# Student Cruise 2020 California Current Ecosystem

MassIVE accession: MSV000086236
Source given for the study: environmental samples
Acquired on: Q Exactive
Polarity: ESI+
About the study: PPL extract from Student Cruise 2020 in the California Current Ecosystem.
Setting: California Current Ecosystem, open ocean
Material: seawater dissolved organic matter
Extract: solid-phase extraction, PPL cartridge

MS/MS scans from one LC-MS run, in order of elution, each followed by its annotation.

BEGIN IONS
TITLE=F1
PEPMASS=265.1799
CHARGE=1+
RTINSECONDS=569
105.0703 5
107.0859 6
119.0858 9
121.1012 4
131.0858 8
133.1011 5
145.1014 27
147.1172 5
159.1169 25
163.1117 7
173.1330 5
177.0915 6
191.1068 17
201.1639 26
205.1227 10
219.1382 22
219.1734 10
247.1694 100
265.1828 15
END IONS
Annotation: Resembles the [M+H]+ spectrum of parthenolide (C=C1C(=O)OC2C1CCC(C)=CCCC1(C)OC21, m/z 249.1485); the precursor differs by +CH4. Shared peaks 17, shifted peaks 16. Formula C16H24O3, [M+H]+. The scaffold is a hypothesis.
Peak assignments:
- 105.0703 = C8H9+ (C8H16O3 lost)
- 107.0859 = C8H11+ (C8H14O3 lost)
- 119.0858 = C9H11+ (C7H14O3 lost)
- 131.0858 = C10H11+ (C6H14O3 lost)
- 147.1172 = C11H15+ (C5H10O3 lost)
- 159.1169 = C12H15+ (C4H10O3 lost)
- 163.1117 = C11H15O+ (C5H10O2 lost)
- 173.1330 = C13H17+ (C3H8O3 lost)
- 191.1068 = C12H15O2+ (C4H10O lost)
- 201.1639 = C15H21+ (CH2O2 + H2O lost)
- 205.1227 = C13H17O2+ (C3H8O lost)
- 219.1382 = C14H19O2+ (C2H6O lost)
- 247.1694 = C16H23O2+ (H2O lost)
- 265.1828 = precursor

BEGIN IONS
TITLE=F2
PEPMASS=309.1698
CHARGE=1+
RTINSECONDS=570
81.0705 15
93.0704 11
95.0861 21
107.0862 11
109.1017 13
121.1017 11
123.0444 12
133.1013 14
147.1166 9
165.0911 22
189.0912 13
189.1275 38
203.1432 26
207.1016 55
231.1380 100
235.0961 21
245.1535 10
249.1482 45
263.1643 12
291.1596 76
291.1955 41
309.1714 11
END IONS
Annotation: Composition C17H25O5+; not identified further. (p = 1.00).
Peak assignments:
- 81.0705 = C6H9+
- 93.0704 = C7H9+
- 95.0861 = C7H11+
- 107.0862 = C8H11+
- 109.1017 = C8H13+
- 123.0444 = C7H7O2+ (C10H18O3 lost)
- 147.1166 = C11H15+ (C6H10O5 lost)
- 165.0911 = C10H13O2+ (C7H12O3 lost)
- 189.0912 = C12H13O2+ (C5H12O3 lost)
- 189.1275 = C13H17O+ (C4H8O4 lost)
- 203.1432 = C14H19O+ (C3H6O4 lost)
- 207.1016 = C12H15O3+ (C5H10O2 lost)
- 231.1380 = C15H19O2+ (C2H6O3 lost)
- 245.1535 = C16H21O2+ (CH2O2 + H2O lost)
- 263.1643 = C16H23O3+ (CH2O2 lost)
- 291.1596 = C17H23O4+ (H2O lost)
- 309.1714 = precursor

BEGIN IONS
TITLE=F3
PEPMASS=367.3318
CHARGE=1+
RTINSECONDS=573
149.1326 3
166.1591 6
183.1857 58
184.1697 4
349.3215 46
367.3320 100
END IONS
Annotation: Composition C22H43N2O2+; not identified further. (p = 0.98).
Peak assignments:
- 149.1326 = C11H17+
- 166.1591 = C11H20N+
- 183.1857 = C11H23N2+ (C11H20O2 lost)
- 184.1697 = C11H22NO+ (C11H21NO lost)
- 349.3215 = C22H41N2O+ (H2O lost)
- 367.3320 = precursor

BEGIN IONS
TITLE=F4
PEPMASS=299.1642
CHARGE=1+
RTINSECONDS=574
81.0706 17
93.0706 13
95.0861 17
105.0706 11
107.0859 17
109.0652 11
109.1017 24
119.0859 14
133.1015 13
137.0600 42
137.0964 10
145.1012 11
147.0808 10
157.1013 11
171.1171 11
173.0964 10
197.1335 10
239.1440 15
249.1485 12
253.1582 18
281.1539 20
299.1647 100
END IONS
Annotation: Composition C19H23O3+; not identified further. (p = 1.00).
Peak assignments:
- 81.0706 = C6H9+
- 93.0706 = C7H9+
- 95.0861 = C7H11+
- 105.0706 = C8H9+ (C11H14O3 lost)
- 107.0859 = C8H11+ (C11H12O3 lost)
- 109.0652 = C7H9O+ (C12H14O2 lost)
- 109.1017 = C8H13+ (C11H10O3 lost)
- 119.0859 = C9H11+ (C10H12O3 lost)
- 137.0600 = C8H9O2+ (C11H14O lost)
- 137.0964 = C9H13O+ (C10H10O2 lost)
- 147.0808 = C10H11O+ (C9H12O2 lost)
- 157.1013 = C12H13+ (C7H10O3 lost)
- 171.1171 = C13H15+ (C6H8O3 lost)
- 173.0964 = C12H13O+ (C7H10O2 lost)
- 197.1335 = C15H17+ (C4H6O3 lost)
- 239.1440 = C17H19O+ (C2H4O2 lost)
- 249.1485 = C15H21O3+ (C4H2 lost)
- 281.1539 = C19H21O2+ (H2O lost)
- 299.1647 = precursor

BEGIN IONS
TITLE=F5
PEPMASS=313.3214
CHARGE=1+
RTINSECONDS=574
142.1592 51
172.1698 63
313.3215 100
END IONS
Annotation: C19H41N2O+; most likely C19H40N2O as [M+H]+. No structure assigned. (p = 1.00).
Candidates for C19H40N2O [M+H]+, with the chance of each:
- CCCCCCCCNCCC(=O)NCCCCCCCC (in silico) 0.10
- none of these 0.90
Peak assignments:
- 142.1592 = C9H20N+ (C10H21NO lost)
- 172.1698 = C10H22NO+ (C9H19N lost)
- 313.3215 = precursor

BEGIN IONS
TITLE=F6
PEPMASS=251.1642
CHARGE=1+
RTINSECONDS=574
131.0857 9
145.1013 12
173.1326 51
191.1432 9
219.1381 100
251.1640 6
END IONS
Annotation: Composition C15H23O3+; not identified further. (p = 1.00).
Peak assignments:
- 131.0857 = C10H11+ (C5H12O3 lost)
- 173.1326 = C13H17+ (C2H6O3 lost)
- 191.1432 = C13H19O+ (C2H4O2 lost)
- 219.1381 = C14H19O2+ (CH4O lost)
- 251.1640 = precursor

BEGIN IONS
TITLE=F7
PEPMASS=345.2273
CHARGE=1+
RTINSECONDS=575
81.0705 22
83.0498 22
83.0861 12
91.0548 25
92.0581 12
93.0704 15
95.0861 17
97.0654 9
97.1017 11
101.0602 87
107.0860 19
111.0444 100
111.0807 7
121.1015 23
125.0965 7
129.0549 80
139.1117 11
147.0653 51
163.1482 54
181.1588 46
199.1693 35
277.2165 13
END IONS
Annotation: C18H33O6+; most likely C18H32O6 as [M+H]+. No structure assigned. (p = 0.90).
Peak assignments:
- 81.0705 = C6H9+
- 83.0498 = C5H7O+
- 83.0861 = C6H11+
- 91.0548 = C7H7+
- 93.0704 = C7H9+
- 95.0861 = C7H11+
- 97.0654 = C6H9O+
- 97.1017 = C7H13+
- 101.0602 = C5H9O2+
- 107.0860 = C8H11+
- 111.0444 = C6H7O2+
- 111.0807 = C7H11O+
- 125.0965 = C8H13O+
- 129.0549 = C6H9O3+
- 139.1117 = C9H15O+
- 147.0653 = C6H11O4+ (C12H22O2 lost)
- 163.1482 = C12H19+ (C6H14O6 lost)
- 181.1588 = C12H21O+ (C6H12O5 lost)
- 199.1693 = C12H23O2+ (C6H10O4 lost)

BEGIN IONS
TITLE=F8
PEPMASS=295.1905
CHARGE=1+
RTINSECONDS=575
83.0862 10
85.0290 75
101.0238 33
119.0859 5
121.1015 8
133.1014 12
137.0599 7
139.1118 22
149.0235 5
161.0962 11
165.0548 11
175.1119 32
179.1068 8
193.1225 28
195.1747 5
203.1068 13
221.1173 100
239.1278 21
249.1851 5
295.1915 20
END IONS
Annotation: C17H27O4+; most likely C17H26O4 as [M+H]+. No structure assigned. (p = 0.87).
Peak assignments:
- 83.0862 = C6H11+
- 85.0290 = C4H5O2+
- 101.0238 = C4H5O3+ (C13H22O lost)
- 119.0859 = C9H11+ (C8H16O4 lost)
- 137.0599 = C8H9O2+ (C9H18O2 lost)
- 139.1118 = C9H15O+ (C8H12O3 lost)
- 149.0235 = C8H5O3+ (C9H22O lost)
- 161.0962 = C11H13O+ (C6H14O3 lost)
- 165.0548 = C9H9O3+ (C8H18O lost)
- 175.1119 = C12H15O+ (C5H12O3 lost)
- 179.1068 = C11H15O2+ (C6H12O2 lost)
- 193.1225 = C12H17O2+ (C5H10O2 lost)
- 195.1747 = C13H23O+ (C4H4O3 lost)
- 221.1173 = C13H17O3+ (C4H10O lost)
- 239.1278 = C13H19O4+ (C4H8 lost)
- 249.1851 = C16H25O2+ (CH2O2 lost)
- 295.1915 = precursor

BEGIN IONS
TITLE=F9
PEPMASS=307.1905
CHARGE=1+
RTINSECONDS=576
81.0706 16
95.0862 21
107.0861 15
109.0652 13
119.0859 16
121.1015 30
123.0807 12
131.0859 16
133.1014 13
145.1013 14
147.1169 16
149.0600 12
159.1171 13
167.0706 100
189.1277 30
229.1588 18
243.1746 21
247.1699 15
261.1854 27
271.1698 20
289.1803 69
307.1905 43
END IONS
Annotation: Composition C18H27O4+; not identified further. (p = 1.00).
Peak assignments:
- 81.0706 = C6H9+
- 95.0862 = C7H11+
- 107.0861 = C8H11+
- 109.0652 = C7H9O+ (C11H18O3 lost)
- 119.0859 = C9H11+ (C9H16O4 lost)
- 123.0807 = C8H11O+ (C10H16O3 lost)
- 131.0859 = C10H11+ (C8H16O4 lost)
- 147.1169 = C11H15+ (C7H12O4 lost)
- 149.0600 = C9H9O2+ (C9H18O2 lost)
- 159.1171 = C12H15+ (C6H12O4 lost)
- 167.0706 = C9H11O3+ (C9H16O lost)
- 189.1277 = C13H17O+ (C5H10O3 lost)
- 229.1588 = C16H21O+ (C2H6O3 lost)
- 243.1746 = C17H23O+ (CH2O2 + H2O lost)
- 247.1699 = C16H23O2+ (C2H4O2 lost)
- 261.1854 = C17H25O2+ (CH2O2 lost)
- 271.1698 = C18H23O2+ (2 H2O lost)
- 289.1803 = C18H25O3+ (H2O lost)
- 307.1905 = precursor

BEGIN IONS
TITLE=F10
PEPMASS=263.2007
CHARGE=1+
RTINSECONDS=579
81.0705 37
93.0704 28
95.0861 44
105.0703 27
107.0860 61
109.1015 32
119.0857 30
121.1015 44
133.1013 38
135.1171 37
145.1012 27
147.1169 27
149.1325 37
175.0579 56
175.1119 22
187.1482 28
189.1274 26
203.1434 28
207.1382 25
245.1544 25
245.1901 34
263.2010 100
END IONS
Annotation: Composition C17H27O2+; not identified further. (p = 1.00).
Peak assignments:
- 81.0705 = C6H9+ (C11H18O2 lost)
- 93.0704 = C7H9+ (C10H18O2 lost)
- 95.0861 = C7H11+ (C10H16O2 lost)
- 105.0703 = C8H9+ (C9H18O2 lost)
- 107.0860 = C8H11+ (C9H16O2 lost)
- 109.1015 = C8H13+ (C9H14O2 lost)
- 119.0857 = C9H11+ (C8H16O2 lost)
- 135.1171 = C10H15+ (C7H12O2 lost)
- 147.1169 = C11H15+ (C6H12O2 lost)
- 149.1325 = C11H17+ (C6H10O2 lost)
- 175.1119 = C12H15O+ (C5H12O lost)
- 187.1482 = C14H19+ (C3H8O2 lost)
- 189.1274 = C13H17O+ (C4H10O lost)
- 203.1434 = C14H19O+ (C3H8O lost)
- 207.1382 = C13H19O2+ (C4H8 lost)
- 245.1901 = C17H25O+ (H2O lost)
- 263.2010 = precursor

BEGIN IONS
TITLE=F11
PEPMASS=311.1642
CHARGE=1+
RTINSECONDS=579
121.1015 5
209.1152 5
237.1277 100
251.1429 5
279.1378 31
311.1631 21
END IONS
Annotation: Composition C20H23O3+; not identified further. (p = 1.00).
Peak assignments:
- 237.1277 = C17H17O+ (C3H6O2 lost)
- 251.1429 = C18H19O+ (C2H4O2 lost)
- 311.1631 = precursor

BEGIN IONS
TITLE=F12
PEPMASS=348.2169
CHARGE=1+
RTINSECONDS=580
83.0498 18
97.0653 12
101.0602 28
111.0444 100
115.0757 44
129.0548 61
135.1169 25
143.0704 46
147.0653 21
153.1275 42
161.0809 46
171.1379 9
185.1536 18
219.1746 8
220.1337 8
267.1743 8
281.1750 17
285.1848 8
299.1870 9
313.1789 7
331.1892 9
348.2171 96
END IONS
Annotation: Composition C20H30NO4+; not identified further. (p = 0.99).
Peak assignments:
- 83.0498 = C5H7O+
- 97.0653 = C6H9O+
- 101.0602 = C5H9O2+
- 111.0444 = C6H7O2+
- 115.0757 = C6H11O2+
- 129.0548 = C6H9O3+
- 135.1169 = C10H15+
- 143.0704 = C7H11O3+
- 147.0653 = C6H11O4+
- 153.1275 = C10H17O+ (C10H13NO3 lost)
- 161.0809 = C7H13O4+ (C13H17N lost)
- 171.1379 = C10H19O2+ (C10H11NO2 lost)
- 185.1536 = C11H21O2+ (C9H9NO2 lost)
- 219.1746 = C15H23O+ (C5H7NO3 lost)
- 220.1337 = C13H18NO2+ (C7H12O2 lost)
- 267.1743 = C19H23O+ (CH7NO3 lost)
- 281.1750 = C16H25O4+ (C4H5N lost)
- 348.2171 = precursor
